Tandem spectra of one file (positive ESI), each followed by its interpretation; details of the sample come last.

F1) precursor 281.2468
strong (>30%): 95.0859 [C7H11+] 81.0704 [C6H9+] 83.0860 [C6H11+] 97.1015 [C7H13+] 109.1014 [C8H13+] 111.1170 [C8H15+] 245.2261 [C18H29+ (loss of 2 H2O)] 133.1011 147.1167 [C11H15+] 123.1169 [C9H15+] 107.0858 [C8H11+]
medium (5-30%): 121.1013 [C9H13+] 161.1323 93.0703 [C7H9+] 119.0856 [C9H11+] 263.2365 [C18H31O+ (loss of H2O)] 135.1167 [C10H15+] 105.0701 [C8H9+] 113.0000 85.1016 [C6H13+] 151.1116 [C10H15O+] 175.1480 149.1324 [C11H17+] 137.1324 [C10H17+] 137.0961 [C9H13O+] 165.1273 [C11H17O+] 179.1430 [C12H19O+] 163.1479 [C12H19+]
Assignment: Composition C18H33O2+; not identified further. Likely class: Fatty Acyls. It comes off at 5.0 min.

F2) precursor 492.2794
strong (>30%): 175.1480 [C13H19+]
medium (5-30%): 119.0857 [C9H11+] 176.1514 133.1012 105.0702 [C8H9+] 95.0859 [C7H11+] 147.1167 [C11H15+] 91.0547 [C7H7+] 81.0704 [C6H9+]
weak (<5%): 93.0703 [C7H9+] 107.0859 [C8H11+] 193.1586 415.2323 120.0889 109.1014 79.0548 235.1690 121.1012 355.2107
Assignment: Likely formula C23H38O10 ([M+NH4]+, ion C23H42NO10+). Likely class: Carboxylic acids and derivatives. It comes off at 5.0 min.

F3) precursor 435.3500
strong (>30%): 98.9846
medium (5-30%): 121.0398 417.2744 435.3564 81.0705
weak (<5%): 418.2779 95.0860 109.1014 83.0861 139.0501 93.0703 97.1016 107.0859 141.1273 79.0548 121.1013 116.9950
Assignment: Unknown. It comes off at 4.9 min.

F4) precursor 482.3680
strong (>30%): 157.1222 [C9H17O2+] 99.0808 [C6H11O+] 115.0756 [C6H11O2+]
medium (5-30%): 117.0912 [C6H13O2+] 81.0704 [C6H9+] 215.1637 [C12H23O3+] 158.1265 185.1535 [C11H21O2+] 101.0964 [C6H13O+] 175.1330 [C9H19O3+] 89.0602 [C4H9O2+] 95.0860 [C7H11+] 87.0446 [C4H7O2+] 97.0651 [C6H9O+] 105.0701 [C8H9+] 133.0860 161.1324 [C12H17+]
weak (<5%): 423.2450 447.3474 465.3427 [C24H49O8+ (loss of NH3)] 363.2150 109.1015 [C8H13+] 107.0858 119.0858 133.1009 93.0703 147.1169 233.1739
Assignment: Likely formula C24H48O8 ([M+NH4]+, ion C24H52NO8+). It comes off at 4.8 min.

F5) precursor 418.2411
strong (>30%): 161.1323 [C12H17+] 221.1533 [C14H21O2+] 391.1455 119.0856 [C9H11+] 81.0704 [C6H9+] 203.1428 [C14H19O+] 120.0889 373.1349 121.1013 [C9H13+] 95.0859 [C7H11+] 107.0858 [C8H11+]
medium (5-30%): 93.0703 [C7H9+] 105.0701 [C8H9+] 281.1744 [C16H25O4+] 133.1011 109.1014 [C8H13+] 185.1322 [C14H17+] 239.1637 [C14H23O3+] 222.1566 175.1478 [C13H19+] 162.1356 79.0547 [C6H7+] 91.0546 [C7H7+] 159.1167 [C12H15+] 341.1955 [C18H29O6+ (loss of C2H7NO2)] 392.1486 223.1693 [C14H23O2+] 409.1560
Assignment: Likely formula C20H32O8 ([M+NH4]+, ion C20H36NO8+). It comes off at 4.8 min.

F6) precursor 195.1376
strong (>30%): 81.0704 [C6H9+] 93.0703 [C7H9+] 195.1377 [C12H19O2+ precursor] 135.1167 [C10H15+ (loss of C2H4O2)] 95.0859 [C7H11+] 149.1323 [C11H17+ (loss of CH2O2)] 79.0548 [C6H7+] 133.1011 107.0858 [C8H11+ (loss of C4H8O2)] 159.1166 [C12H15+ (loss of 2 H2O)]
medium (5-30%): 91.0546 [C7H7+] 177.1272 [C12H17O+ (loss of H2O)] 95.0495 [C6H7O+] 81.0340 [C5H5O+] 131.0855 [C10H11+ (loss of C2H8O2)] 117.0700 [C9H9+ (loss of C3H10O2)] 83.0496 [C5H7O+] 97.0651 [C6H9O+ (loss of C6H10O)] 167.0701 121.1012 [C9H13+ (loss of C3H6O2)] 83.0860 [C6H11+] 121.0649 [C8H9O+ (loss of C4H10O)] 105.0701 [C8H9+ (loss of C4H10O2)] 111.0806 [C7H11O+ (loss of C5H8O)] 109.1014 [C8H13+ (loss of C4H6O2)] 82.0737 135.0805 [C9H11O+ (loss of C3H8O)] 85.0652 [C5H9O+]
Assignment: Composition C12H19O2+; not identified further. It comes off at 4.9 min.

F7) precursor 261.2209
strong (>30%): 261.2211 [C18H29O+ precursor] 105.0702 [C8H9+] 95.0859 [C7H11+] 81.0704 [C6H9+] 121.1013 [C9H13+] 243.2112 [C18H27+ (loss of H2O)] 93.0703 [C7H9+]
medium (5-30%): 107.0859 [C8H11+] 135.1168 [C10H15+] 133.1012 109.1014 [C8H13+] 161.1324 [C12H17+] 79.0548 [C6H7+] 147.1168 [C11H15+] 119.0857 [C9H11+] 149.1326 [C11H17+] 145.1011 [C11H13+] 163.1480 [C12H19+ (loss of C6H10O)] 91.0556 131.0855 [C10H11+] 159.1168 [C12H15+] 148.0776 163.1115 [C11H15O+ (loss of C7H14)] 122.0979 244.1697 173.1323 [C13H17+ (loss of C5H12O)] 113.0977 245.2261
Assignment: Composition C18H29O+; not identified further. It comes off at 4.9 min.

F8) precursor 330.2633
strong (>30%): 81.0703 [C6H9+] 93.0702 [C7H9+] 107.0857 [C8H11+] 149.1322 [C11H17+] 109.1013 [C8H13+] 95.0858 [C7H11+] 173.1171 [C9H17O3+] 277.2156 [C18H29O2+ (loss of 2 H2O + NH3)] 150.1356 79.0547 [C6H7+] 121.1011 [C9H13+] 148.0601 130.0497 139.1115 [C9H15O+] 83.0859 [C6H11+] 155.1063 [C9H15O2+] 119.0855 [C9H11+]
medium (5-30%): 108.0890 295.2262 [C18H31O3+ (loss of H2O + NH3)] 135.1166 [C10H15+] 123.1167 [C9H15+] 133.1010 105.0700 [C8H9+] 97.1014 [C7H13+] 91.0545 [C7H7+] 125.0960 [C8H13O+] 147.1165 [C11H15+] 94.0735
Assignment: Composition C18H36NO4+; not identified further. It comes off at 4.9 min.

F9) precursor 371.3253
strong (>30%): 268.2632 [C17H34NO+]
medium (5-30%): 269.2664 214.1799 [C12H24NO2+] 95.0859 [C7H11+] 81.0704 [C6H9+] 109.1014 [C8H13+]
weak (<5%): 93.0703 [C7H9+] 215.1832 121.1013 [C9H13+] 183.1377 [C11H19O2+] 83.0861 107.0858 135.1168 79.0548 97.1016 123.1169 279.2314 141.1272 105.0701 133.1011 149.1344
Assignment: Composition C21H43N2O3+; not identified further. It comes off at 4.9 min.

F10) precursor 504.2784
strong (>30%): 247.1690 [C16H23O2+] 187.1480 [C14H19+] 147.1168 [C11H15+] 95.0859 [C7H11+]
medium (5-30%): 133.1012 81.0704 [C6H9+] 229.1586 [C16H21O+] 119.0857 [C9H11+] 145.1010 [C11H13+] 105.0702 [C8H9+] 107.0858 [C8H11+] 93.0703 [C7H9+] 248.1724 121.1013 [C9H13+] 131.0855 [C10H11+] 109.1014 [C8H13+] 307.1900 [C18H27O4+] 89.0602 [C4H9O2+] 211.1482 [C16H19+] 159.1167 [C12H15+] 91.0546 [C7H7+] 79.0548 [C6H7+] 265.1798 [C16H25O3+] 367.2111 [C20H31O6+] 249.1851 [C16H25O2+] 135.1168 [C10H15+] 185.1323 [C14H17+] 149.1325 [C11H17+]
Assignment: Likely formula C24H38O10 ([M+NH4]+, ion C24H42NO10+). It comes off at 4.9 min.

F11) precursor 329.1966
strong (>30%): 149.1324 [C11H17+] 107.0858 [C8H11+] 93.0703 [C7H9+] 79.0548 [C6H7+] 81.0704 [C6H9+]
medium (5-30%): 121.1013 [C9H13+] 277.2159 311.2035 181.1044 95.0859 [C7H11+] 109.1014 [C8H13+] 83.0861 [C6H11+] 173.1173 [C9H17O3+] 150.1357 293.1925 97.1015 [C7H13+] 125.0961 [C8H13O+] 105.0702 [C8H9+] 91.0546 [C7H7+] 313.2201 135.1168 [C10H15+] 155.1066 [C9H15O2+] 111.0265 119.0857 [C9H11+] 139.1117 [C9H15O+] 133.1012 111.0806 [C7H11O+] 295.2280
Assignment: Likely formula C17H28O6 ([M+H]+, ion C17H29O6+). It comes off at 4.9 min.

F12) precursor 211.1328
strong (>30%): 81.0340 [C5H5O+] 193.1222 [C12H17O2+ (loss of H2O)] 83.0860 [C6H11+] 95.0495 [C6H7O+] 211.1325 [C12H19O3+ precursor] 83.0496 [C5H7O+] 175.1116 [C12H15O+ (loss of 2 H2O)]
medium (5-30%): 81.0704 [C6H9+] 157.1010 [C12H13+ (loss of 3 H2O)] 91.0546 [C7H7+] 147.1167 [C11H15+ (loss of CH2O2 + H2O)] 119.0856 [C9H11+ (loss of C3H8O3)] 79.0548 [C6H7+] 105.0702 [C8H9+] 133.1011 111.0807 [C7H11O+] 93.0703 [C7H9+] 131.0855 [C10H11+ (loss of C2H8O3)] 129.0699 [C10H9+ (loss of C2H10O3)] 95.0859 [C7H11+] 121.1013 [C9H13+ (loss of C3H6O3)] 97.1015 [C7H13+] 194.1256 107.0858 [C8H11+] 149.0959 [C10H13O+ (loss of C2H6O2)] 107.0494 [C7H7O+] 109.0650 [C7H9O+] 82.0373
Assignment: Composition C12H19O3+; not identified further. It comes off at 5.0 min.
Candidates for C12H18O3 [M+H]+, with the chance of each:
  2-furan-octanoic acid, O=C(O)CCCCCCCc1ccco1: 29%
  not listed: 71%

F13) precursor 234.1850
strong (>30%): 105.0701 [C8H9+] 190.1588 [C13H20N+ (loss of C2H4O)] 122.0965 [C8H12N+] 95.0859 [C7H11+] 81.0704 [C6H9+] 217.1948 234.1848 [C15H24NO+ precursor]
medium (5-30%): 121.0888 [C8H11N+•] 109.1014 [C8H13+] 133.1011 121.1014 [C9H13+] 93.0703 [C7H9+] 135.1167 [C10H15+ (loss of C5H9NO)] 119.0856 [C9H11+] 107.0857 [C8H11+] 147.1166 [C11H15+ (loss of C4H9NO)] 161.1323 [C12H17+ (loss of C3H7NO)] 107.0494 [C7H7O+] 137.1323 [C10H17+ (loss of C5H7NO)] 91.0546 [C7H7+ benzyl/tropylium] 151.1480 [C11H19+ (loss of C4H5NO)] 123.1168 [C9H15+] 97.0652 [C6H9O+] 113.0962 [C7H13O+] 79.0547 [C6H7+] 85.1017 [C6H13+] 211.9403 106.0734
Assignment: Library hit: CCCCCCC(=O)NCCc1ccccc1; C15H23NO; [M+H]+. It comes off at 4.8 min.

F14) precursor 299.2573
strong (>30%): 95.0859 [C7H11+] 81.0704 [C6H9+] 109.1014 [C8H13+] 83.0860 [C6H11+] 97.1015 [C7H13+] 133.1011 123.1169 [C9H15+] 245.2260 [C18H29+ (loss of 3 H2O)] 111.1170 [C8H15+]
medium (5-30%): 186.2214 121.1012 [C9H13+] 93.0703 [C7H9+] 107.0858 [C8H11+] 85.1017 [C6H13+] 147.1167 [C11H15+] 141.1272 [C9H17O+] 263.2366 [C18H31O+ (loss of 2 H2O)] 135.1168 [C10H15+] 155.1429 [C10H19O+] 282.2786 119.0856 [C9H11+] 161.1324 [C12H17+] 299.2572 [C18H35O3+ precursor] 105.0701 [C8H9+] 79.0547 [C6H7+] 121.0649 [C8H9O+] 149.1324 [C11H17+] 91.0546 [C7H7+]
Assignment: Composition C18H35O3+; not identified further. Likely class: Fatty Acyls. It comes off at 5.0 min.

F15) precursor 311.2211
strong (>30%): 293.2130 [C18H29O3+ (loss of H2O)]
medium (5-30%): 181.1069 294.2167 81.0704 [C6H9+] 275.2021 [C18H27O2+ (loss of 2 H2O)] 95.0859 [C7H11+] 125.0961 [C8H13O+] 107.0858 [C8H11+] 93.0703 [C7H9+] 97.1015 [C7H13+] 109.1014 [C8H13+] 111.0265 83.0860 [C6H11+] 79.0548 [C6H7+] 165.1273 [C11H17O+] 163.1116 [C11H15O+] 95.0495 [C6H7O+] 121.1013 [C9H13+] 133.1011 135.1168 [C10H15+] 181.1245 99.0808 [C6H11O+] 223.1328 [C13H19O3+ (loss of C5H12O)] 119.0856 [C9H11+] 247.2053 [C17H27O+ (loss of CH2O2 + H2O)] 151.1116 [C10H15O+] 153.1272 [C10H17O+] 91.0546 [C7H7+]
Assignment: Composition C18H31O4+; not identified further. It comes off at 5.0 min.

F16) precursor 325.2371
strong (>30%): 95.0859 [C7H11+] 81.0704 [C6H9+] 121.1013 [C9H13+] 155.1065 [C9H15O2+] 107.0858 [C8H11+] 109.1014 [C8H13+] 93.0703 [C7H9+] 147.1167 [C11H15+] 141.1273 [C9H17O+] 125.0962 [C8H13O+] 133.1012 189.1637 [C14H21+] 135.1168 [C10H15+] 79.0548 [C6H7+] 119.0857 [C9H11+] 105.0702 [C8H9+] 95.0496 [C6H7O+] 325.2363 [C19H33O4+ precursor] 205.1586 [C14H21O+] 131.0856 [C10H11+] 223.2054 [C15H27O+] 91.0547 [C7H7+] 113.0963 [C7H13O+] 123.1169 [C9H15+]
medium (5-30%): 149.1324 [C11H17+] 98.9846 251.2002 [C16H27O2+ (loss of C3H6O2)] 145.1011 [C11H13+]
Assignment: Composition C19H33O4+; not identified further. It comes off at 4.9 min.

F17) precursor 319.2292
strong (>30%): 301.2189 [C17H33O2S+ (loss of H2O)] 83.0861 [C6H11+] 81.0704 [C6H9+] 97.1016 [C7H13+] 95.0860 [C7H11+] 135.1168 [C10H15+] 121.1013 [C9H13+] 219.2106 [C16H27+] 319.2328 [C17H35O3S+ precursor] 109.1014 [C8H13+] 107.0858 [C8H11+] 105.0702 [C8H9+] 123.1169 [C9H15+] 237.2211 [C16H29O+ (loss of CH6O2S)]
medium (5-30%): 93.0703 [C7H9+] 149.1324 [C11H17+] 302.2218 163.1480 [C12H19+] 111.1171 [C8H15+] 133.1012 125.0962 [C8H13O+] 139.1116 [C9H15O+] 97.0653 [C6H9O+] 217.1950 [C16H25+] 153.1272 [C10H17O+] 147.1167 [C11H15+] 111.0807 [C7H11O+] 119.0857 [C9H11+]
Assignment: The ion is best explained as C17H35O3S+. It comes off at 4.9 min.

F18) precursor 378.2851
strong (>30%): 217.1949 [C16H25+] 109.1014 [C8H13+] 235.2054 [C16H27O+] 95.0859 [C7H11+] 81.0704 [C6H9+] 229.1432 121.1013 [C9H13+] 135.1168 [C10H15+]
medium (5-30%): 93.0703 [C7H9+] 119.0857 [C9H11+] 133.1012 309.2420 161.1324 [C12H17+] 123.1169 [C9H15+] 107.0858 [C8H11+] 91.0547 [C7H7+] 236.2088 218.1983 79.0548 [C6H7+] 151.1480 [C11H19+] 83.0861 [C6H11+] 147.1167 [C11H15+] 127.1118 [C8H15O+] 137.1324 [C10H17+] 100.0761 113.0963 [C7H13O+] 111.0807 [C7H11O+] 173.1174 [C9H17O3+]
Assignment: Likely formula C19H36O6 ([M+NH4]+, ion C19H40NO6+). It comes off at 4.9 min.

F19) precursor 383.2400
strong (>30%): 281.1355 [C13H22NaO5+]
medium (5-30%): 156.0391 383.2393 [C19H36NaO6+ precursor] 169.0470 [C6H10NaO4+] 282.1389 242.2111 212.2370 293.2109 148.0038 81.0704 [C6H9+] 97.0264 [C3H6NaO2+] 95.0859 [C7H11+] 295.1512 [C14H24NaO5+ (loss of C5H12O)] 109.1014 [C8H13+] 365.2289 [C19H34NaO5+ (loss of H2O)] 96.0186
weak (<5%): 93.0703 [C7H9+] 255.1201 [C11H20NaO5+] 107.0858 [C8H11+] 113.0211 [C3H6NaO3+] 121.1013 [C9H13+] 188.0289 147.1167 133.1011 105.0702 79.0547 205.1586 145.1009
Assignment: Likely formula C19H36O6 ([M+Na]+, ion C19H36NaO6+). This ion alone may not settle the call. It comes off at 4.9 min.

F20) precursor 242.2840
strong (>30%): 242.2839 [C16H36N+ precursor]
medium (5-30%): 186.2215 [C12H28N+ (loss of C4H8)]
weak (<5%): 158.1901 [C10H24N+ (loss of C6H12)] 95.0859 81.0704 102.1280 [C6H16N+] 184.1694 109.1014 187.2248 83.0860 [C6H11+] 123.1169 105.0338 224.2009 174.1849 97.1015 [C7H13+] 83.0496 85.1016 [C6H13+]
Assignment: Composition C16H36N+; not identified further. It comes off at 4.8 min.

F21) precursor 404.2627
strong (>30%): 189.1636 [C14H21+] 149.1324 [C11H17+] 93.0703 [C7H9+] 133.1012 107.0858 [C8H11+]
medium (5-30%): 207.1741 [C14H23O+] 267.1951 [C16H27O3+] 81.0704 [C6H9+] 95.0859 [C7H11+] 190.1670 121.1013 [C9H13+] 147.1167 [C11H15+] 79.0548 [C6H7+] 109.1014 [C8H13+] 105.0702 [C8H9+] 119.0857 [C9H11+] 327.2165 [C18H31O5+ (loss of C2H7NO2)] 135.1168 [C10H15+] 91.0546 [C7H7+] 150.1358 268.1985 208.1775 123.1169 [C9H15+] 161.1324 [C12H17+] 163.1480 [C12H19+] 83.0861 [C6H11+] 85.0653 [C5H9O+] 134.1045
Assignment: Likely formula C20H34O7 ([M+NH4]+, ion C20H38NO7+). It comes off at 5.0 min.

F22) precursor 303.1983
strong (>30%): 87.0268 [C4H7S+] 95.0859 [C7H11+] 267.1772 [C16H27OS+ (loss of 2 H2O)] 81.0704 [C6H9+] 129.0733 [C7H13S+] 285.1879 [C16H29O2S+ (loss of H2O)] 109.1014 [C8H13+] 93.0703 [C7H9+] 121.1013 [C9H13+] 107.0858 [C8H11+]
medium (5-30%): 83.0860 [C6H11+] 135.1167 [C10H15+] 97.0110 [C5H5S+] 79.0548 [C6H7+] 151.0575 [C9H11S+] 169.1044 [C10H17S+] 155.0887 [C9H15S+] 143.0888 [C8H15S+] 268.1806 97.1015 [C7H13+] 123.1169 [C9H15+] 286.1910 101.0423 [C5H9S+] 115.0578 [C6H11S+] 133.1011 147.0837 [C7H15OS+] 119.0856 [C9H11+] 105.0702 [C8H9+]
Assignment: Precursor ion composition C16H31O3S+; no structure assigned. It comes off at 4.8 min.

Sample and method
Species: Homo sapiens
Instrument: Q Exactive
Preparation in this study: Dry skin swabs extracted and analysed by LC-MS on a Q Exactive; injection and extraction blanks included.
Material: skin swab, left hip (dry swab)
Time: 16 days since placement
Clinical group: post rupture
Study: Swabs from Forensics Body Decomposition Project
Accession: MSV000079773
